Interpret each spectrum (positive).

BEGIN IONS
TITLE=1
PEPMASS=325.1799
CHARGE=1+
79.0544 130 C6H7+
81.0700 317 C6H9+
85.0650 125 C5H9O+
93.0698 215 C7H9+
95.0855 319 C7H11+
97.0647 123 C6H9O+
105.0699 179 C8H9+
107.0854 263 C8H11+
109.0647 135 C7H9O+
109.1012 269 C8H13+
119.0854 230 C9H11+
121.1011 244 C9H13+
123.0802 128 C8H11O+
123.1168 156 C9H15+
131.0856 121 C10H11+
133.1010 201 C10H13+
135.1167 134 C10H15+
145.1011 190 C11H13+
147.1168 128 C11H15+
149.1325 122 C11H17+
159.1169 149 C12H15+
173.1322 149 C13H17+
209.1169 133 C12H17O3+
237.1093 164
275.2005 200
307.1696 119 C21H23O2+ (H2O lost)
307.2268 120
325.1797 999 C21H25O3+ precursor
END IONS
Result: Best ion formula, uncertain: C21H25O3+. Estimated probability 0.82. RT 594 s.

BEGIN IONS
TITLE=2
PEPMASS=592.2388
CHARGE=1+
91.0579 78
93.0700 73 C7H9+
95.0128 999 C5H3O2+
95.0855 71 C7H11+
107.0856 92 C8H11+
109.0648 73 C7H9O+
109.1011 64 C8H13+
135.0803 83 C9H11O+
143.0855 76 C11H11+
145.1010 92 C11H13+
161.0961 118 C11H13O+
171.1168 131 C13H15+
173.0960 66 C12H13O+
185.1323 298 C14H17+
189.0910 144 C12H13O2+
189.1272 74 C13H17O+
203.1431 178 C14H19O+
213.1274 321 C15H17O+
231.1380 675 C15H19O2+
249.1481 158 C15H21O3+
325.1430 91 C20H21O4+
334.2413 103
343.1534 115 C20H23O5+
352.2524 72
385.1642 181 C22H25O6+
403.1747 150 C22H27O7+
497.1802 169 C27H29O9+ (C2H9NO3 lost)
557.2005 59 C29H33O11+ (H2O + NH3 lost)
END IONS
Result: Likely formula C29H34O12 ([M+NH4]+, ion C29H38NO12+). Class: Prenol lipids. Estimated probability 1.00. RT 595 s.

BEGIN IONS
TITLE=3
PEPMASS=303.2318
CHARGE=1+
81.0700 309 C6H9+
83.0856 135 C6H11+
93.0699 199 C7H9+
95.0854 296 C7H11+
105.0698 182 C8H9+
107.0854 236 C8H11+
109.0647 152 C7H9O+
109.1011 246 C8H13+
119.0855 235 C9H11+
121.1011 336 C9H13+
123.0804 156 C8H11O+
123.1167 180 C9H15+
133.1011 223 C10H13+
135.0803 221 C9H11O+
145.1011 180 C11H13+
147.1168 184 C11H15+
149.0597 999 C9H9O2+
151.0753 131 C9H11O2+
159.1168 188 C12H15+
161.0960 502 C11H13O+
163.1117 145 C11H15O+
173.1324 154 C13H17+
175.1116 278 C12H15O+
189.1272 248 C13H17O+
257.1902 137 C18H25O+ (C2H6O lost)
285.1849 238
285.2214 208 C20H29O+ (H2O lost)
303.2321 798 C20H31O2+ precursor
END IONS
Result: Ion formula C20H31O2+; adduct and structure open. Estimated probability 1.00. RT 596 s.

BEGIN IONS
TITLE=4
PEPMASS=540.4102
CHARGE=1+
79.0544 26
81.0700 129 C6H9+
85.0647 22
87.0441 27
93.0698 25
95.0491 24
95.0856 40
97.0648 76 C6H9O+
99.0804 307 C6H11O+
101.0961 91 C6H13O+
105.0700 27
107.0856 32
109.0648 26
109.1011 33
115.0753 330 C6H11O2+
117.0909 150 C6H13O2+
119.0854 33
121.1011 28
123.0803 22
133.1010 29
135.0805 32
145.1013 22
147.1168 22
157.1223 999 C9H17O2+
159.1169 23
175.1327 67 C9H19O3+
215.1637 101 C12H23O3+
233.1750 35
END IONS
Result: Likely formula C27H54O9 ([M+NH4]+, ion C27H58NO9+). Class: Organooxygen compounds. Estimated probability 0.95. RT 601 s.
Candidates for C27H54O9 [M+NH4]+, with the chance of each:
  C=CCOCC(C)OCC(C)OCC(C)OCC(C)OCC(C)OCC(C)OCC(C)OCC(C)O (in silico): 20%
  something else: 80%

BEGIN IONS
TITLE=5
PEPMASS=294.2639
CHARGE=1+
81.0700 28
85.1012 205 C6H13+
89.0597 999
95.0855 26
107.0702 71 C4H11O3+
107.0854 27
109.1012 20
121.1011 21
133.0858 297
151.0965 836 C6H15O4+
215.2003 30
248.1152 29
248.2068 23
276.1098 32
276.2040 30
277.2381 264 C15H33O4+ (NH3 lost)
END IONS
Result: Likely formula C15H32O4 ([M+NH4]+, ion C15H36NO4+). Class: Organooxygen compounds. Estimated probability 0.99. RT 602 s.
Candidates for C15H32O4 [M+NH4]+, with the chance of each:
  2-[2-(2-nonoxyethoxy)ethoxy]ethanol, CCCCCCCCCOCCOCCOCCO: 45%
  2-[2-[2-(7-methyloctoxy)ethoxy]ethoxy]ethanol, CC(C)CCCCCCOCCOCCOCCO: 4%
  something else: 51%

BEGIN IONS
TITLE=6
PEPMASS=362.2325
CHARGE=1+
81.0700 302 C6H9+
91.0542 196 C7H7+
93.0697 60 C7H9+
95.0855 339 C7H11+
105.0698 114 C8H9+
107.0855 73 C8H11+
109.1011 92 C8H13+
117.0698 79 C9H9+
119.0855 72 C9H11+
120.0807 999 C8H10N+
121.1012 59 C9H13+
123.1167 68 C9H15+
133.1010 67 C10H13+
137.1324 177 C10H17+
143.0855 49 C11H11+
145.1013 53 C11H13+
155.1429 132 C10H19O+
157.1011 48 C12H13+
166.0862 703 C9H12NO2+
171.1167 71 C13H15+
262.2165 303 C17H28NO+
299.2018 56
316.2272 303 C20H30NO2+ (CH2O2 lost)
327.1969 75
344.2233 215
345.1705 69
345.2083 107
362.2365 262 C21H32NO4+ precursor
END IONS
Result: Likely formula C21H31NO4 ([M+H]+, ion C21H32NO4+). Class: Carboxylic acids and derivatives. Estimated probability 0.91. RT 603 s.

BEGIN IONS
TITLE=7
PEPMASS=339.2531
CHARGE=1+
81.0700 228 C6H9+
93.0698 185 C7H9+
95.0855 262 C7H11+
97.0648 130 C6H9O+
105.0699 143 C8H9+
107.0855 216 C8H11+
109.0648 216 C7H9O+
109.1012 248 C8H13+
119.0855 185 C9H11+
121.1011 186 C9H13+
123.0804 127 C8H11O+
123.1167 118 C9H15+
133.1011 177 C10H13+
135.1168 109 C10H15+
143.0702 124 C7H11O3+
145.1011 142 C11H13+
147.1167 142 C11H15+
151.1118 114 C10H15O+
159.1169 114 C12H15+
165.1274 350 C11H17O+
173.1322 107 C13H17+
191.1067 227
243.1744 141 C17H23O+ (C3H12O3 lost)
261.2215 159 C18H29O+ (C2H6O3 lost)
289.1802 266
289.2162 836 C19H29O2+ (CH6O2 lost)
307.2270 126 C19H31O3+ (CH4O lost)
321.2425 999 C20H33O3+ (H2O lost)
END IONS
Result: Ion formula C20H35O4+; adduct and structure open. Estimated probability 1.00. RT 604 s.

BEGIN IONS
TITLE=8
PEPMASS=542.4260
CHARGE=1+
81.0699 83 C6H9+
83.0857 180 C6H11+
91.0583 54
93.0699 80 C7H9+
95.0491 54 C6H7O+
95.0855 96 C7H11+
99.0803 67 C6H11O+
101.0961 752 C6H13O+
107.0854 89 C8H11+
109.0650 62 C7H9O+
109.1014 85 C8H13+
115.0754 79 C6H11O2+
117.0910 999 C6H13O2+
119.0854 79 C9H11+
121.1009 70 C9H13+
133.1011 65 C10H13+
135.0802 56 C9H11O+
135.1167 54 C10H15+
145.1012 68 C11H13+
147.1164 53 C11H15+
149.0961 64 C10H13O+
159.1379 412 C9H19O2+
161.0960 53 C11H13O+
171.1173 53 C13H15+
175.1328 187 C9H19O3+
217.1791 84 C12H25O3+
233.1745 115 C12H25O4+
419.9959 112
END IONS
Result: Likely formula C27H56O9 ([M+NH4]+, ion C27H60NO9+). Class: Organooxygen compounds. Estimated probability 0.94. RT 608 s.
Candidates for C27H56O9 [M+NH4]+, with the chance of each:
  CCCOC(C)COC(C)COC(C)COC(C)COC(C)COC(C)COC(C)COC(C)CO: 17%
  CC(O)COC(C)COC(C)COC(C)COC(C)COC(C)COC(C)COC(C)COC(C)C (in silico): 10%
  something else: 73%

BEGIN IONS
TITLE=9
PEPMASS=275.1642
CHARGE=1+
79.0544 289 C6H7+
81.0700 251 C6H9+
85.0649 489 C5H9O+
93.0698 210 C7H9+
95.0855 317 C7H11+
99.0804 258 C6H11O+
105.0699 339 C8H9+
107.0854 300 C8H11+
109.0647 327 C7H9O+
109.1012 249 C8H13+
119.0854 474 C9H11+
121.1011 522 C9H13+
133.1011 381 C10H13+
137.0960 999 C9H13O+
145.1011 325 C11H13+
147.1167 488 C11H15+
159.1167 325 C12H15+
163.1117 303 C11H15O+
173.1325 350 C13H17+
177.0909 225 C11H13O2+ (C6H10O lost)
189.1272 301 C13H17O+ (C4H6O2 lost)
201.1272 288 C14H17O+ (C3H6O2 lost)
215.1431 296 C15H19O+ (C2H4O2 lost)
217.1586 517 C15H21O+ (C2H2O2 lost)
219.1017 485 C13H15O3+ (C4H8 lost)
233.1533 236 C15H21O2+ (C2H2O lost)
257.1898 486
275.1641 557 C17H23O3+ precursor
END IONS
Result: Ion formula C17H23O3+; adduct and structure open. Estimated probability 1.00. RT 610 s.

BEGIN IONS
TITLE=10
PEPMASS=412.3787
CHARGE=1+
81.0700 137 C6H9+
85.0648 109 C5H9O+
93.0699 106 C7H9+
95.0854 118 C7H11+
102.0913 154 C5H12NO+
105.0700 72 C8H9+
107.0855 122 C8H11+
109.0648 57 C7H9O+
109.1011 96 C8H13+
111.0803 61 C7H11O+
117.0547 105 C5H9O3+
119.0855 89 C9H11+
121.1012 76 C9H13+
123.1167 164 C9H15+
131.0853 56 C10H11+
133.1012 99 C10H13+
134.0732 84 C9H10O+•
135.0805 55 C9H11O+
141.1272 80 C9H17O+
145.1011 67 C11H13+
147.1171 72 C11H15+
159.1167 72 C12H15+
192.1148 85
255.2318 486 C16H31O2+
272.2585 131 C16H34NO2+
275.2009 55
312.2896 806 C19H38NO2+
412.3782 999 C25H50NO3+ precursor
END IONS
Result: Likely formula C25H49NO3 ([M+H]+, ion C25H50NO3+). Estimated probability 0.76. RT 614 s.
Candidates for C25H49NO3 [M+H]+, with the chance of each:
  CCCCCCCCCCCCCC(=O)OCCN1C(C)(C)CC(O)CC1(C)C (in silico): 19%
  something else: 81%

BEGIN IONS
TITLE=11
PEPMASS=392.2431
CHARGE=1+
81.0700 83 C6H9+
93.0698 54 C7H9+
95.0855 75 C7H11+
105.0699 36
107.0854 54 C8H11+
109.1012 50 C8H13+
119.0855 35
120.0807 999 C8H10N+
121.1011 47 C9H13+
133.1011 33
135.1166 30
145.1009 29
146.0598 64 C9H8NO+
149.0232 37
149.1324 89 C11H17+
165.0909 103 C10H13O2+
167.1429 42 C11H19O+
180.1017 246 C10H14NO2+
194.1537 28
206.0810 30
245.1536 111 C16H21O2+
314.2112 52 C20H28NO2+ (C2H6O3 lost)
332.2219 383 C20H30NO3+ (C2H4O2 lost)
357.0485 30
357.2426 32
359.0283 120
360.2184 28
392.2483 43
END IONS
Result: Likely formula C22H33NO5 ([M+H]+, ion C22H34NO5+). Class: Carboxylic acids and derivatives. Estimated probability 0.94. RT 618 s.

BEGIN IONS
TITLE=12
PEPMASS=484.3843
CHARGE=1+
81.0700 156 C6H9+
83.0856 179 C6H11+
85.0650 79 C5H9O+
85.1013 275 C6H13+
89.0598 999 C4H9O2+
93.0699 145 C7H9+
95.0855 146 C7H11+
97.1012 134 C7H13+
104.1070 297
105.0698 98 C8H9+
105.1105 113
107.0855 159 C8H11+
109.0644 80 C7H9O+
109.1012 143 C8H13+
119.0855 95 C9H11+
121.1010 151 C9H13+
133.0859 626 C6H13O3+
133.1008 116 C10H13+
145.1012 105 C11H13+
147.1166 84 C11H15+
149.0962 84 C10H13O+
157.1012 79 C12H13+
159.1168 99 C12H15+
177.1120 177 C8H17O4+
311.2584 161
312.2614 774
327.2017 114 C14H31O8+
467.3576 136 C24H51O8+ (NH3 lost)
END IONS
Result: Ion formula C24H54NO8+; adduct and structure open. Estimated probability 0.94. RT 621 s.

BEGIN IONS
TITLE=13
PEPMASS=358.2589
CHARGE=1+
81.0700 62 C6H9+
83.0856 22
86.0964 999 C5H12N+
88.0392 57 C3H6NO2+
93.0698 37
95.0854 60 C7H11+
107.0854 29
109.1011 20
144.1018 59 C7H14NO2+
146.1174 272 C7H16NO2+
149.1323 131 C11H17+
167.1429 62 C11H19O+
177.1273 26
185.1535 21
194.1537 56 C12H20NO+
212.1643 30
262.2164 23
280.2270 58 C17H30NO2+ (C2H6O3 lost)
298.2375 646 C17H32NO3+ (C2H4O2 lost)
326.2323 49 C18H32NO4+ (CH4O lost)
358.2599 50 C19H36NO5+ precursor
END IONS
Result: Ion formula C19H36NO5+; adduct and structure open. Class: Carboxylic acids and derivatives. Estimated probability 0.95. RT 622 s.

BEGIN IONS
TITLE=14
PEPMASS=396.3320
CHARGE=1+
81.0699 27
83.0857 37
85.1012 232 C6H13+
89.0597 999 C4H9O2+
93.0699 25
95.0855 35
99.1166 22
107.0704 28
107.0855 29
109.1011 24
119.0854 21
121.1012 21
133.0858 589 C6H13O3+
141.1636 28
151.0964 53 C6H15O4+
177.1121 123 C8H17O4+
185.1534 192 C11H21O2+
185.1887 21
195.1223 36
229.2162 62
239.1488 305 C10H23O6+
273.2419 23
379.3051 297 C20H43O6+ (NH3 lost)
END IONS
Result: Likely formula C20H42O6 ([M+NH4]+, ion C20H46NO6+). Class: Organooxygen compounds. Estimated probability 0.95. RT 623 s.
Candidates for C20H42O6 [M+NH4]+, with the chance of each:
  2-[2-[2-[2-(2-decoxyethoxy)ethoxy]ethoxy]ethoxy]ethanol, CCCCCCCCCCOCCOCCOCCOCCOCCO: 52%
  CCCCC(C)CCCCOCCOCCOCCOCCOCCO: 6%
  CCCCCCC(C)CCOCCOCCOCCOCCOCCO: 5%
  CC(C)CCCCCCCOCCOCCOCCOCCOCCO: 4%
  CCCCCC(C)CCCOCCOCCOCCOCCOCCO: 4%
  something else: 29%

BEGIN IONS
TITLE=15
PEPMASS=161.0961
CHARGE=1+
77.9225 10
79.0542 24 C6H7+ (C5H6O lost)
81.0698 33 C6H9+ (C5H4O lost)
91.0541 107 C7H7+ (C4H6O lost)
93.0699 36 C7H9+ (C4H4O lost)
105.0698 404 C8H9+ (C3H4O lost)
115.0544 15
117.0697 33 C9H9+ (C2H4O lost)
119.0853 216 C9H11+ (C2H2O lost)
121.0646 27 C8H9O+ (C3H4 lost)
128.0618 36
131.0491 13
131.0853 31 C10H11+ (CH2O lost)
133.0652 30 C9H9O+ (C2H4 lost)
133.1011 307 C10H13+ (CO lost)
143.0858 60 C11H11+ (H2O lost)
146.0730 75 C10H10O+•
161.0959 999 C11H13O+ precursor
END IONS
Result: Ion formula C11H13O+; adduct and structure open. Estimated probability 1.00. RT 625 s.

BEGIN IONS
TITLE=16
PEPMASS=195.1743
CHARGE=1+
79.0543 12 C6H7+
81.0700 27 C6H9+
83.0492 23 C5H7O+
83.0856 13 C6H11+
85.0648 9 C5H9O+
89.0597 5
91.0542 5
93.0698 32 C7H9+
95.0489 6 C6H7O+
95.0854 45 C7H11+
97.0647 127 C6H9O+ (C7H14 lost)
97.1011 7 C7H13+ (C6H10O lost)
99.0805 6 C6H11O+ (C7H12 lost)
107.0854 50 C8H11+ (C5H12O lost)
109.1011 23 C8H13+ (C5H10O lost)
111.0804 129 C7H11O+ (C6H12 lost)
121.1011 32 C9H13+ (C4H10O lost)
123.1167 5
125.0960 53 C8H13O+ (C5H10 lost)
135.1167 14 C10H15+ (C3H8O lost)
139.1116 28 C9H15O+ (C4H8 lost)
153.1272 12 C10H17O+ (C3H6 lost)
167.0703 7
177.1638 13 C13H21+ (H2O lost)
195.1741 999 C13H23O+ precursor
END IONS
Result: Likely formula C13H22O ([M+H]+, ion C13H23O+). Estimated probability 0.77. RT 626 s.
Candidates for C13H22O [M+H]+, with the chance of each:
  3-octylcyclopent-2-en-1-one, CCCCCCCCC1=CC(=O)CC1: 14%
  3-heptylcyclohex-2-en-1-one, CCCCCCCC1=CC(=O)CCC1: 7%
  2-octylcyclopent-2-en-1-one, CCCCCCCCC1=CCCC1=O: 5%
  4-heptylcyclohex-3-en-1-one, CCCCCCCC1=CCC(=O)CC1: 3%
  something else: 71%

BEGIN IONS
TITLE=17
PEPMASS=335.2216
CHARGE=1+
79.0544 154 C6H7+
81.0700 283 C6H9+
83.0856 99 C6H11+
93.0699 179 C7H9+
95.0855 190 C7H11+
97.1011 155 C7H13+
107.0855 342 C8H11+
109.0647 107 C7H9O+
109.1011 268 C8H13+
119.0854 123 C9H11+
121.1010 114 C9H13+
125.0960 233 C8H13O+
133.1012 116 C10H13+
135.0803 186 C9H11O+
135.1166 104 C10H15+
147.1168 97 C11H15+
153.0909 126
165.1273 124 C11H17O+
175.1117 101 C12H15O+
189.1120 119 C9H17O4+
191.1065 821 C12H15O2+
257.1902 113 C18H25O+ (C2H6O3 lost)
285.1851 186
289.2163 175 C19H29O2+ (CH2O2 lost)
303.1960 108
317.2111 999 C20H29O3+ (H2O lost)
318.2136 155
335.2222 453 C20H31O4+ precursor
END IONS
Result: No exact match. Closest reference: FA 18:2;O3 ([M+H-2H2O]+ 293.2111), shifted by +42.0106 (+C2H2O). That gives C20H31O4+. Treat the relationship as a lead only. RT 628 s.

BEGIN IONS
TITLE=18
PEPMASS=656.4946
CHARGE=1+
79.0544 64 C6H7+
81.0700 187 C6H9+
83.0856 42 C6H11+
93.0697 75 C7H9+
95.0491 67 C6H7O+
95.0854 77 C7H11+
97.0647 90 C6H9O+
99.0804 376 C6H11O+
101.0962 145 C6H13O+
105.0701 49 C8H9+
107.0854 62 C8H11+
109.0649 51 C7H9O+
109.1012 65 C8H13+
115.0754 346 C6H11O2+
117.0911 203 C6H13O2+
119.0856 58 C9H11+
121.1012 43 C9H13+
133.1013 39
135.0804 38
145.1010 46 C11H13+
157.1223 999 C9H17O2+
159.1170 47 C12H15+
175.1333 83 C9H19O3+
199.0968 58 C10H15O4+
215.1624 76
225.0425 45
237.1853 45 C15H25O2+
335.2579 45 C21H35O3+
END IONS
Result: Likely formula C33H66O11 ([M+NH4]+, ion C33H70NO11+). Estimated probability 0.92. RT 630 s.
Candidates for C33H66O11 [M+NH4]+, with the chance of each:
  C=CCOCC(C)OCC(C)OCC(C)OCC(C)OCC(C)OCC(C)OCC(C)OCC(C)OCC(C)OCC(C)O (in silico): 7%
  C=CCOC(C)COC(C)COC(C)COC(C)COC(C)COC(C)COC(C)COC(C)COC(C)COC(C)CO (in silico): 4%
  something else: 89%

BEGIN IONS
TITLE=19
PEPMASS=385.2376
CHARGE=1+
81.0701 118 C6H9+
85.0648 50 C5H9O+
91.0541 95 C7H7+
93.0698 122 C7H9+
95.0857 100 C7H11+
105.0699 110 C8H9+
107.0854 114 C8H11+
109.0648 65 C7H9O+
109.1012 98 C8H13+
119.0856 95 C9H11+
121.1009 82 C9H13+
131.0855 51 C10H11+
133.1010 92 C10H13+
135.0802 52 C9H11O+
135.1167 52 C10H15+
137.0596 192 C8H9O2+
145.1011 90 C11H13+
147.1167 296 C11H15+
149.0960 57 C10H13O+
157.1015 61 C12H13+
159.1169 53 C12H15+
163.1117 53 C11H15O+
171.1167 53 C13H15+
175.1116 217 C12H15O+
193.1222 265 C12H17O2+
336.2247 77
367.2259 97 C24H31O3+ (H2O lost)
385.2359 999 C24H33O4+ precursor
END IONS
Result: Ion formula C24H33O4+; adduct and structure open. Estimated probability 1.00. RT 631 s.

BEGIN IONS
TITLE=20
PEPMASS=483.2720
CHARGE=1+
81.0700 56 C6H9+
83.0856 122 C6H11+
93.0699 36
95.0855 67 C7H11+
97.0647 20
97.1012 99 C7H13+
98.9841 105 H4O4P+
107.0855 47 C8H11+
109.1012 40
111.0803 20
111.1168 34
119.0855 27
121.1011 51 C9H13+
123.1166 21
133.1012 25
135.1166 37
145.1012 26
147.1165 21
155.0103 224 C3H8O5P+
159.1169 20
173.0209 24
226.1802 98
237.2211 35
311.2579 999 C19H35O3+
447.2496 117 C22H40O7P+ (2 H2O lost)
END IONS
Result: Likely formula C22H43O9P ([M+H]+, ion C22H44O9P+). Class: Glycerophospholipids. Estimated probability 0.97. RT 632 s.

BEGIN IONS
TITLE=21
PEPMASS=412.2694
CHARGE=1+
75.0443 61 C3H7O2+
81.0701 49 C6H9+
85.1013 999 C6H13+
89.0597 40
93.0699 42 C7H9+
95.0855 65 C7H11+
99.0441 31
105.0698 76 C8H9+
107.0856 47 C8H11+
109.1012 49 C8H13+
117.0545 36
119.0855 48 C9H11+
121.1012 31
123.1168 44 C9H15+
127.1481 114 C9H19+
133.0648 277 C9H9O+
133.1011 43 C10H13+
155.1430 50 C10H19O+
159.1170 31
161.0597 63 C10H9O2+
175.1116 43 C12H15O+
179.0703 263 C10H11O3+
185.1534 57 C11H21O2+
189.1273 112 C13H17O+
193.0859 494 C11H13O3+
259.2058 38
305.2111 868 C19H29O3+
319.2268 552 C20H31O3+ (C2H7NO3 lost)
END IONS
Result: Ion formula C22H38NO6+; adduct and structure open. Estimated probability 0.96. RT 634 s.

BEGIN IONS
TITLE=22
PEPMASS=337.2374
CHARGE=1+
79.0544 316 C6H7+
81.0700 755 C6H9+
93.0699 452 C7H9+
95.0855 999 C7H11+
97.0647 291 C6H9O+
99.0803 337 C6H11O+
105.0695 297 C8H9+
107.0855 619 C8H11+
109.0647 365 C7H9O+
109.1011 568 C8H13+
119.0856 496 C9H11+
121.1011 491 C9H13+
123.0802 369 C8H11O+
123.1169 624 C9H15+
125.0960 318 C8H13O+
131.0854 319 C10H11+
133.1012 489 C10H13+
135.0805 341 C9H11O+
135.1166 315 C10H15+
137.0963 270 C9H13O+
145.1011 372 C11H13+
147.1169 307 C11H15+
151.0966 301
151.1117 564 C10H15O+
273.1844 331
305.2114 540
319.2262 418 C20H31O3+ (H2O lost)
337.2352 488 C20H33O4+ precursor
END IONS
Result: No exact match. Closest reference: FA 18:3;O2 ([M+H-H2O]+ 293.2111), shifted by +44.0262 (+C2H4O). That gives C20H33O4+. The scaffold is a hypothesis. RT 635 s.

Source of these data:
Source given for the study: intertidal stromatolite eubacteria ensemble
MS platform: Q Exactive
Setting: stromatolite barrage pool
Method: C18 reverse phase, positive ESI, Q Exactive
Site: S2
Material: pool water (dissolved organic matter)
Title: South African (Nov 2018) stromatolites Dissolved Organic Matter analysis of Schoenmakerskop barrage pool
